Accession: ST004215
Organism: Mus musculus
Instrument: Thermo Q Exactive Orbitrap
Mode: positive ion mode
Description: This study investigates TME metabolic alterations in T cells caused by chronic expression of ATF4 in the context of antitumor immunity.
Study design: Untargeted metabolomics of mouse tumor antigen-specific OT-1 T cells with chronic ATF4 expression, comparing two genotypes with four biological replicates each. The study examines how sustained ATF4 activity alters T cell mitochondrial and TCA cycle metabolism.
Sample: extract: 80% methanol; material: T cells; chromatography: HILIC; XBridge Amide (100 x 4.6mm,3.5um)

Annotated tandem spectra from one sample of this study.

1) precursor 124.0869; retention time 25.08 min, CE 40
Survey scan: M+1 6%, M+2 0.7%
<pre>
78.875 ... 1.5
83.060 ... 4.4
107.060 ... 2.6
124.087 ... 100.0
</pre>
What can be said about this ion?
Ion formula C6H10N3+; adduct and structure open. (p = 1.00).
Fragment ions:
124.087: C6H10N3+ (precursor)
107.060: C6H7N2+ (loss of NH3)
83.060: C4H7N2+ (loss of C2H3N)

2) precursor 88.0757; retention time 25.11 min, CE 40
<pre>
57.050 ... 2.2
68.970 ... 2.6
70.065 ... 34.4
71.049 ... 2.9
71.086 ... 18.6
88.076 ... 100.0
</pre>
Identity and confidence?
Ion C4H10NO+, likely [M+H]+ of C4H9NO; structure open. (p = 0.98).
Fragment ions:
88.076: C4H10NO+ (precursor)
71.049: C4H7O+ (loss of NH3)
70.065: C4H8N+ (loss of H2O)

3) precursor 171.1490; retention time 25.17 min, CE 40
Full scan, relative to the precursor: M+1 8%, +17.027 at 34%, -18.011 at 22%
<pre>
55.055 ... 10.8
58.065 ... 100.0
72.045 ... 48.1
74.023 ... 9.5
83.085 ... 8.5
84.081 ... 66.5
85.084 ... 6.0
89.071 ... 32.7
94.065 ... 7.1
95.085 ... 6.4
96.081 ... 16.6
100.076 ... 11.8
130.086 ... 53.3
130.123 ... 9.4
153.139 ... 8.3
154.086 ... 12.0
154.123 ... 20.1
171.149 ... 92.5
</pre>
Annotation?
Ion formula C9H19N2O+; adduct and structure open. (p = 0.94).
Fragment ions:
171.149: C9H19N2O+ (precursor)
154.123: C9H16NO+ (loss of NH3)
153.139: C9H17N2+ (loss of H2O)
130.123: C7H16NO+ (loss of C2H3N)
100.076: C5H10NO+ (loss of C4H9N)
96.081: C6H10N+ (loss of C3H9NO)
95.085: C7H11+ (loss of C2H8N2O)
94.065: C6H8N+ (loss of C3H11NO)
89.071: C3H9N2O+ (loss of C6H10)
84.081: C5H10N+ (loss of C4H9NO)
83.085: C6H11+ (loss of C3H8N2O)
72.045: C3H6NO+ (loss of C6H13N)
58.065: C3H8N+ (loss of C6H11NO)
55.055: C4H7+ (loss of C5H12N2O)
